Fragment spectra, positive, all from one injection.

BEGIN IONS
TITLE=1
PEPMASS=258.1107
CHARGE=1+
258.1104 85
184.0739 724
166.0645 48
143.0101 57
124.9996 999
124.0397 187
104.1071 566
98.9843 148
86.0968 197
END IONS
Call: Tentative: Glycero-3-phosphocholine (C8H20NO6P, [M+H]+), C[N+](C)(C)CCOP(=O)([O-])OCC(O)CO, or a close isomer. Class: Glycerophospholipids. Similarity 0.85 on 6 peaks. Eluted at 18 s.
Annotated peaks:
  86.0968 C5H12N+
  98.9843 H4O4P+
  104.1071 C5H14NO+
  124.9996 C2H6O4P+
  184.0739 C5H15NO4P+ (C3H6O2 lost)
  258.1104 precursor

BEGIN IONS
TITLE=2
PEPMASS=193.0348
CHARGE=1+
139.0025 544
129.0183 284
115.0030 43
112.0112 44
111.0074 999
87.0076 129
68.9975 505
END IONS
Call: Citric acid, C6H8O7, [M+H]+, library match (level 2). SMILES O=C(O)CC(O)(CC(=O)O)C(=O)O. Belongs to Organic acids and derivatives / Carboxylic acids and derivatives. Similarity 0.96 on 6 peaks. Eluted at 20 s.
Annotated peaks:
  68.9975 C3HO2+
  87.0076 C3H3O3+
  111.0074 C5H3O3+ (CH6O4 lost)
  115.0030 C4H3O4+ (C2H6O3 lost)
  129.0183 C5H5O4+ (CH2O2 + H2O lost)

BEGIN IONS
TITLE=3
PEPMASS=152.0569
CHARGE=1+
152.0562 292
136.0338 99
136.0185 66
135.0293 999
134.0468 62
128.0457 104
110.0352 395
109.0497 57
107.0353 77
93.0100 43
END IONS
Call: C5H5N5O, seen as [M+H]+. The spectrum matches guanine, Nc1nc(=O)c2[nH]cnc2[nH]1 (MSI level 2). Class: Organoheterocyclic compounds > Imidazopyrimidines. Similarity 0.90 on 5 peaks. Eluted at 23 s.
Annotated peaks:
  110.0352 C4H4N3O+ (CH2N2 lost)
  134.0468 C5H4N5+ (H2O lost)
  135.0293 C5H3N4O+ (NH3 lost)
  152.0562 precursor

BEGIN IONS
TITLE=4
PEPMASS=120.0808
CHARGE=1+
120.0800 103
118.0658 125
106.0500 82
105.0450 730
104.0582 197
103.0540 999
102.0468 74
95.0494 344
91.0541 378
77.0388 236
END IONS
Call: The ion is C8H10N+. (p = 1.00). Eluted at 30 s.
Annotated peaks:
  77.0388 C6H5+ (C2H5N lost)
  91.0541 C7H7+ (CH3N lost)
  103.0540 C8H7+ (NH3 lost)
  120.0800 precursor

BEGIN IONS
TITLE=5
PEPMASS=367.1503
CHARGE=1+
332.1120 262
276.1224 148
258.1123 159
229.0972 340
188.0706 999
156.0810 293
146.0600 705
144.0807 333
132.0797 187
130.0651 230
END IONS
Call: C17H22N2O7, [M+H]+: 1-beta-D-Glucopyranosyl-L-tryptophan or an isomer (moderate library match). O1C(CO)C(O)C(O)C(O)C1n1cc(CC(N)C(=O)O)c2ccccc21. Compound class: Nucleosides, nucleotides, and analogues / Nucleoside and nucleotide analogues. Eluted at 52 s.
Annotated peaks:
  130.0651 C9H8N+
  144.0807 C10H10N+
  146.0600 C9H8NO+
  156.0810 C11H10N+
  188.0706 C11H10NO2+
  229.0972 C13H13N2O2+
  258.1123 C15H16NO3+
  276.1224 C15H18NO4+ (C2H5NO3 lost)
  332.1120 C17H18NO6+ (H2O + NH3 lost)

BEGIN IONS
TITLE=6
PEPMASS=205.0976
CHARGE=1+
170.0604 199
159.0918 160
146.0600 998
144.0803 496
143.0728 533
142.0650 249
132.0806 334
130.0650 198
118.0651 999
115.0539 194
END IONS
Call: Level 2: Tryptophan | C11H12N2O2 | [M+H]+ | NC(Cc1c[nH]c2ccccc12)C(=O)O. (Organoheterocyclic compounds > Indoles and derivatives). Eluted at 54 s.
Annotated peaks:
  115.0539 C9H7+ (C2H6N2O2 lost)
  118.0651 C8H8N+ (piece *c1c[nH]c2ccccc12)
  130.0650 C9H8N+ indolylmethyl (quinolinium)
  132.0806 C9H10N+ (piece *Cc1c[nH]c2ccccc12)
  142.0650 C10H8N+ (CH5NO2 lost)
  143.0728 C10H9N+•
  144.0803 C10H10N+ (CH3NO2 lost)
  146.0600 C9H8NO+ (C2H5NO lost)
  159.0918 C10H11N2+ tryptophan immonium
  170.0604 C11H8NO+ (H2O + NH3 lost)

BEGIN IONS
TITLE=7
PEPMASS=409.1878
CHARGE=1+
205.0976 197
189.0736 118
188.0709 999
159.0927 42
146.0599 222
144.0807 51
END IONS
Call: The ion is C22H25N4O4+. Likely class: Indoles and derivatives. (p = 0.99). Eluted at 58 s.
Chance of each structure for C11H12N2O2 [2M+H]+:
  Tryptophan, NC(Cc1c[nH]c2ccccc12)C(=O)O: 0.30
  not listed: 0.70
Annotated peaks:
  144.0807 C10H10N+
  146.0599 C9H8NO+
  159.0927 C10H11N2+
  188.0709 C11H10NO2+
  205.0976 C11H13N2O2+

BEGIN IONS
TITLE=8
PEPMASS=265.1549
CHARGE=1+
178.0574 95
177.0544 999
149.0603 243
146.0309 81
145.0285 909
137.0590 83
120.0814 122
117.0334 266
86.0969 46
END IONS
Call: C14H20N2O3, [M+H]+: Feruloylputrescine or an isomer (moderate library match). COc1cc(C=CC(=O)NCCCCN)ccc1O. Belongs to Cinnamic acids and derivatives. Eluted at 62 s.
Annotated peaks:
  117.0334 C8H5O+
  145.0285 C9H5O2+
  149.0603 C9H9O2+
  177.0544 C10H9O3+ (C4H12N2 lost)

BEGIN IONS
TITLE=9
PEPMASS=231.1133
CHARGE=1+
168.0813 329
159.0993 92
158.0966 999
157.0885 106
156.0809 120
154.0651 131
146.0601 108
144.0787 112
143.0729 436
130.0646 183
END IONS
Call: Putatively Tetrahydroharman-3-carboxylic acid (C13H14N2O2, [M+H]+): c1cccc2[nH]c3c(c12)CC(C(=O)O)NC3C. Belongs to Harmala alkaloids. Eluted at 113 s.
Annotated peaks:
  130.0646 C9H8N+ indolylmethyl (quinolinium)
  143.0729 C10H9N+•
  146.0601 C9H8NO+ (C4H7NO lost)
  154.0651 C11H8N+ (C2H7NO2 lost)
  156.0809 C11H10N+ (C2H5NO2 lost)
  157.0885 C11H11N+•
  158.0966 C11H12N+ (C2H3NO2 lost)
  168.0813 C12H10N+ (CH5NO2 lost)

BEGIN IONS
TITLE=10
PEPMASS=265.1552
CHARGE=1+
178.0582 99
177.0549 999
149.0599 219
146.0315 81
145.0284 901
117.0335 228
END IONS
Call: Feruloylputrescine, C14H20N2O3, [M+H]+, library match (level 2). SMILES COc1cc(C=CC(=O)NCCCCN)ccc1O. (Phenylpropanoids and polyketides / Cinnamic acids and derivatives). Eluted at 114 s.
Annotated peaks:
  117.0335 C8H5O+
  145.0284 C9H5O2+
  149.0599 C9H9O2+ (piece *C=Cc1ccc(O)c(OC)c1)
  177.0549 C10H9O3+ feruloyl acylium

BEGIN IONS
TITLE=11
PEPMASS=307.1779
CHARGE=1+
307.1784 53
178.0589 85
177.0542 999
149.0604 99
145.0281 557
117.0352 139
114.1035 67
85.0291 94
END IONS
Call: Level 3: C15H22N4O3 | [M+H]+ | Feruloyl agmatine or isomer | C(CCCNC(=O)C=Cc1ccc(O)c(OC)c1)N=C(N)N. (Phenylpropanoids and polyketides / Cinnamic acids and derivatives). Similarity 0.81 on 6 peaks. Eluted at 126 s.
Annotated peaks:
  114.1035 C5H12N3+
  145.0281 C9H5O2+
  149.0604 C9H9O2+
  177.0542 C10H9O3+
  307.1784 precursor

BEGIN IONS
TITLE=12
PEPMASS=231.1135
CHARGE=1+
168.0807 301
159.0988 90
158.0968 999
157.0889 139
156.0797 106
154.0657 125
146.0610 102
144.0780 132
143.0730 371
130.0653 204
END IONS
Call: Level 2: Tetrahydroharman-3-carboxylic acid | C13H14N2O2 | [M+H]+ | c12c([nH]c3ccccc13)C(C)NC(C(=O)O)C2 Stereochemistry is not determined. (Alkaloids and derivatives / Harmala alkaloids). Eluted at 157 s.
Annotated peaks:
  130.0653 C9H8N+ indolylmethyl (quinolinium)
  143.0730 C10H9N+•
  146.0610 C9H8NO+ (C4H7NO lost)
  154.0657 C11H8N+ (C2H7NO2 lost)
  157.0889 C11H11N+•
  158.0968 C11H12N+ (C2H3NO2 lost)
  168.0807 C12H10N+ (CH5NO2 lost)

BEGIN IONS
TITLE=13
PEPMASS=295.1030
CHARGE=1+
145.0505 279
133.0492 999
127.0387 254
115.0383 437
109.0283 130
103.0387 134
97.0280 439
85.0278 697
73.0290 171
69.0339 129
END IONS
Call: The ion is C11H19O9+. (p = 1.00). Eluted at 180 s.
Annotated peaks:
  69.0339 C4H5O+
  73.0290 C3H5O2+
  85.0278 C4H5O2+
  97.0280 C5H5O2+
  103.0387 C4H7O3+
  109.0283 C6H5O2+
  115.0383 C5H7O3+
  127.0387 C6H7O3+
  133.0492 C5H9O4+
  145.0505 C6H9O4+

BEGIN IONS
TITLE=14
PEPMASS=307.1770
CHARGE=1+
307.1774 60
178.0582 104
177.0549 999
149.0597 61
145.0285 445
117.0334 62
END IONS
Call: Neutral formula C15H22N4O3 ([M+H]+); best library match Feruloyl agmatine, SMILES NC(N)=NCCCCNC(=O)C=Cc1ccc(O)c(OC)c1. Belongs to Phenylpropanoids and polyketides > Cinnamic acids and derivatives. Eluted at 191 s.
Annotated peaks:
  117.0334 C8H5O+
  145.0285 C9H5O2+
  149.0597 C9H9O2+ (piece *C=Cc1ccc(O)c(OC)c1)
  177.0549 C10H9O3+ feruloyl acylium
  307.1774 precursor

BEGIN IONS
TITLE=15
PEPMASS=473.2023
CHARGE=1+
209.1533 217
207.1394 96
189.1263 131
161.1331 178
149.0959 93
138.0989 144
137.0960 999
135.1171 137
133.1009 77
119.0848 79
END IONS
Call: The ion is C22H33O11+. (p = 0.98). Eluted at 236 s.
Annotated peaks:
  119.0848 C9H11+
  133.1009 C10H13+
  135.1171 C10H15+
  137.0960 C9H13O+
  149.0959 C10H13O+
  161.1331 C12H17+
  209.1533 C13H21O2+

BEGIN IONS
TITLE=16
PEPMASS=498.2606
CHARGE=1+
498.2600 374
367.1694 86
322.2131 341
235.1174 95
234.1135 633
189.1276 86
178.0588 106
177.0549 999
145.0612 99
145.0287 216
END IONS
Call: Level 3: C27H35N3O6 | [M+H]+ | Di-feruloyl-spermidine or isomer | COc1cc(C=CC(=O)NCCCCNCCCNC(=O)C=Cc2ccc(O)c(OC)c2)ccc1O. (Phenols). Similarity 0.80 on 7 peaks. Eluted at 237 s.
Annotated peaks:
  145.0287 C9H5O2+
  177.0549 C10H9O3+
  234.1135 C13H16NO3+
  322.2131 C17H28N3O3+
  498.2600 precursor

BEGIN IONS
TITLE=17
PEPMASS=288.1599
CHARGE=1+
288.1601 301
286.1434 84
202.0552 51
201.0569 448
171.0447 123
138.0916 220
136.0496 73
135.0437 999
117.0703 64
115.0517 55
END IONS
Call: Ion C17H22NO3+, likely [M+H]+ of C17H21NO3; structure open. Likely class: Benzodioxoles. (p = 0.97). Eluted at 357 s.
Annotated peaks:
  117.0703 C9H9+
  135.0437 C8H7O2+
  138.0916 C8H12NO+
  171.0447 C11H7O2+
  288.1601 precursor

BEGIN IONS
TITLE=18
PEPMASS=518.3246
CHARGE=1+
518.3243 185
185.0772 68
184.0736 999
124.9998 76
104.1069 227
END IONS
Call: Lipid: LPC 18:3 (C26H48NO7P, [M+H]+). Eluted at 390 s.
Annotated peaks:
  104.1069 C5H14NO+
  124.9998 C2H6O4P+
  184.0736 C5H15NO4P+
  518.3243 precursor

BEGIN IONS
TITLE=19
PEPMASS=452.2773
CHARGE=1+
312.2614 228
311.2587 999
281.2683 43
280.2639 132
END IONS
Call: LPE 16:1, C21H42NO7P, [M+H]+; lysophosphatidylethanolamine by its class-specific fragments. Eluted at 393 s.
Annotated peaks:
  280.2639 C18H34NO+
  311.2587 C19H35O3+

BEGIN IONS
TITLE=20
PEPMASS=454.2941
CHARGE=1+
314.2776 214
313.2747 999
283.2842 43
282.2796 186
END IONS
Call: Lipid: LPE 16:0 (C21H44NO7P, [M+H]+). Branching and the place of the chain on the backbone are not determined. Eluted at 418 s.
Annotated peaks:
  282.2796 C18H36NO+
  313.2747 C19H37O3+

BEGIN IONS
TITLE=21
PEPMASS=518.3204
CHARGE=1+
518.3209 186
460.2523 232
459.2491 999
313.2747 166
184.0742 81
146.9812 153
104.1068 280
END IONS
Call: Level 3: C24H50NO7P | [M+Na]+ | LPC 16:0 or isomer. Branching and the place of the chain on the backbone are not determined. Class: lysophosphatidylcholine. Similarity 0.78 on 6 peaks. Eluted at 421 s.
Annotated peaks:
  104.1068 C5H14NO+
  146.9812 C2H5NaO4P+
  313.2747 C19H37O3+
  459.2491 C21H41NaO7P+ (C3H9N lost)
  518.3209 precursor

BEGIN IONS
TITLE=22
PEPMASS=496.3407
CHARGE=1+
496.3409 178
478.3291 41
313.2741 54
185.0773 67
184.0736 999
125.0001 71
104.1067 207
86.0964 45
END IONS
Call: lysophosphatidylcholine; LPC 16:0; C24H50NO7P; [M+H]+. Eluted at 421 s.
Annotated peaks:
  86.0964 C5H12N+
  104.1067 C5H14NO+
  125.0001 C2H6O4P+
  184.0736 C5H15NO4P+
  313.2741 C19H37O3+
  478.3291 C24H49NO6P+ (H2O lost)
  496.3409 precursor

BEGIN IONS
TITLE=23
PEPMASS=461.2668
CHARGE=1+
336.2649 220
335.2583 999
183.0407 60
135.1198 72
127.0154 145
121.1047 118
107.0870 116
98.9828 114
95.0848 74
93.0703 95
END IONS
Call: Ion C23H42O7P+, likely [M+H]+ of C23H41O7P; structure open. Likely class: Glycerophospholipids. (p = 0.98). Eluted at 424 s.
Chance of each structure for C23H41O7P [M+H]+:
  CCC=CCC=CCC=CCCCCCCCC(=O)OCC(O)COP(=O)(O)OCC: 0.44
  CCC=CCC=CCC=CCCCCCCCC(=O)OC(CO)COP(=O)(O)OCC (in silico): 0.04
  not listed: 0.52
Annotated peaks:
  93.0703 C7H9+
  95.0848 C7H11+
  127.0154 C2H8O4P+
  335.2583 C21H35O3+
  336.2649 C21H36O3+•

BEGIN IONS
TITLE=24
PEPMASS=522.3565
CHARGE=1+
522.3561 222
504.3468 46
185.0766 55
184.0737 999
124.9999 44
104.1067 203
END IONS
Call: Level 3: LPC 18:1 | C26H52NO7P | [M+H]+. Eluted at 430 s.
Annotated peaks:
  104.1067 C5H14NO+
  124.9999 C2H6O4P+
  184.0737 C5H15NO4P+
  504.3468 C26H51NO6P+ (H2O lost)
  522.3561 precursor

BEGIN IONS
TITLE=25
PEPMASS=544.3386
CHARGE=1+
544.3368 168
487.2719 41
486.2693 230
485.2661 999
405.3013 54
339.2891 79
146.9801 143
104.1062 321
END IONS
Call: Ion C26H52NNaO7P+, likely [M+Na]+ of C26H52NO7P; structure open. Likely class: Glycerophospholipids. (p = 0.97). Eluted at 430 s.
Annotated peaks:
  104.1062 C5H14NO+
  339.2891 C21H39O3+
  405.3013 C25H41O4+
  485.2661 C23H43NaO7P+ (C3H9N lost)
  544.3368 precursor

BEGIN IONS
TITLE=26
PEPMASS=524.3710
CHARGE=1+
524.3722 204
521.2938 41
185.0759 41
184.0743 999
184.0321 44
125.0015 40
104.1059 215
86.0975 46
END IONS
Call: Level 3: LPC 18:0 | C26H54NO7P | [M+H]+. Eluted at 459 s.
Annotated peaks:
  184.0743 C5H15NO4P+
  524.3722 precursor

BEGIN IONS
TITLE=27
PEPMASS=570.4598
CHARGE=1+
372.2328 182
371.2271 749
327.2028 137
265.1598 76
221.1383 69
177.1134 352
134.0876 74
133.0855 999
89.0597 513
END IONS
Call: Ion C29H64NO9+, likely [M+NH4]+ of C29H60O9; structure open. Likely class: Organooxygen compounds. (p = 0.94). Eluted at 486 s.
Chance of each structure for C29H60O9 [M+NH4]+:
  CCCCCCCCCCCC(C)OCCOCCOCCOCCOCCOCCOCCOCCO: 0.26
  CCCCCCCCCCCCCOCCOCCOCCOCCOCCOCCOCCOCCO: 0.14
  CCCCCCCCCCC(CC)OCCOCCOCCOCCOCCOCCOCCOCCO (in silico): 0.04
  CCCCCCC(CCCCCC)OCCOCCOCCOCCOCCOCCOCCOCCO (in silico): 0.03
  not listed: 0.53
Annotated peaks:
  89.0597 C4H9O2+
  133.0855 C6H13O3+
  221.1383 C10H21O5+
  327.2028 C14H31O8+
  371.2271 C16H35O9+

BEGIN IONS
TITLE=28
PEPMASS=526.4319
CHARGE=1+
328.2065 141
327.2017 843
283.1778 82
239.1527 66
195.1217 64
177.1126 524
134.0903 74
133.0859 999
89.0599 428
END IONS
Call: Ion C27H60NO8+, likely [M+NH4]+ of C27H56O8; structure open. Likely class: Organooxygen compounds. (p = 0.97). Eluted at 487 s.
Chance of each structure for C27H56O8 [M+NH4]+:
  CCCCCCCCCCCCCOCCOCCOCCOCCOCCOCCOCCO: 0.19
  CCCCCCCCCCCC(C)OCCOCCOCCOCCOCCOCCOCCO (in silico): 0.10
  not listed: 0.71
Annotated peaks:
  327.2017 C14H31O8+

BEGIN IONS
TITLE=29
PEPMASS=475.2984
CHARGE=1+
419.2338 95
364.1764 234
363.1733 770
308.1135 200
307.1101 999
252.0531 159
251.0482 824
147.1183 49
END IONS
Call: Ion C28H44O4P+, likely [M+H]+ of C28H43O4P; structure open. Likely class: Organic phosphoric acids and derivatives. (p = 0.90). Eluted at 498 s.
Chance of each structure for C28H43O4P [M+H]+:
  bis(2,4-ditert-butylphenyl) hydrogen phosphate, CC(C)(C)c1ccc(OP(=O)(O)Oc2ccc(C(C)(C)C)cc2C(C)(C)C)c(C(C)(C)C)c1: 0.30
  bis(2,6-ditert-butylphenyl) hydrogen phosphate, CC(C)(C)c1cccc(C(C)(C)C)c1OP(=O)(O)Oc1c(C(C)(C)C)cccc1C(C)(C)C: 0.07
  CC(C)(C)CC(C)(C)c1ccc(OP(=O)(O)Oc2ccc(C(C)(C)CC(C)(C)C)cc2)cc1: 0.04
  bis(3,5-ditert-butylphenyl) hydrogen phosphate, CC(C)(C)c1cc(OP(=O)(O)Oc2cc(C(C)(C)C)cc(C(C)(C)C)c2)cc(C(C)(C)C)c1: 0.03
  not listed: 0.56
Annotated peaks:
  307.1101 C16H20O4P+
  363.1733 C20H28O4P+
  419.2338 C24H36O4P+ (C4H8 lost)

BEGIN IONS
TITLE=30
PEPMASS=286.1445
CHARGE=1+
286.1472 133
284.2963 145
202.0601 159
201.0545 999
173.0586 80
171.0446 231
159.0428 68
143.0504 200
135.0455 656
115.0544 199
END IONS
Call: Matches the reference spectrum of Piperine. Formula C17H19NO3, ion [M+H]+, structure O=C(C=CC=Cc1ccc2c(c1)OCO2)N1CCCCC1. Compound class: Alkaloids and derivatives. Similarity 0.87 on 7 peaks. Eluted at 547 s.
Annotated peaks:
  115.0544 C9H7+
  171.0446 C11H7O2+
  201.0545 C12H9O3+ (piece *C(=O)C=CC=Cc1ccc2c(c1)OCO2)
  286.1472 precursor

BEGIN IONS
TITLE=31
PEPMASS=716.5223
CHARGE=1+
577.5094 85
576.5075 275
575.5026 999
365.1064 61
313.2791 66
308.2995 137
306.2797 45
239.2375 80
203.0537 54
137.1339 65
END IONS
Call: Level 3: PE 34:2 | C39H74NO8P | [M+H]+. Eluted at 575 s.
Annotated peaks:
  239.2375 C16H31O+
  306.2797 C20H36NO+
  575.5026 C37H67O4+

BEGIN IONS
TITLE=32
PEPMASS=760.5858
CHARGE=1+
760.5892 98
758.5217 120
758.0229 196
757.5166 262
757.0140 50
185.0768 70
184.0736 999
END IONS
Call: Fragments are those of a phosphatidylcholine. Mass fits PC 34:1, C42H82NO8P, as [M+H]+. Eluted at 598 s.
Annotated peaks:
  184.0736 C5H15NO4P+
  760.5892 precursor

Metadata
Source given for the study: food metagenome
Acquired on: maXis
Preparation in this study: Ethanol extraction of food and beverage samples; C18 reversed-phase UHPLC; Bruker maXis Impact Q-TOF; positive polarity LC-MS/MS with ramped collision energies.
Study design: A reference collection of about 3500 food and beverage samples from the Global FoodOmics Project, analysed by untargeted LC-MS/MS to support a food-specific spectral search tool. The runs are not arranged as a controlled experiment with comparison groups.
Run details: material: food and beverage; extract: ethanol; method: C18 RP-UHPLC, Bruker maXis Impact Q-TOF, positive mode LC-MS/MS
Project: Global Foodomics dataset 3500
Accession: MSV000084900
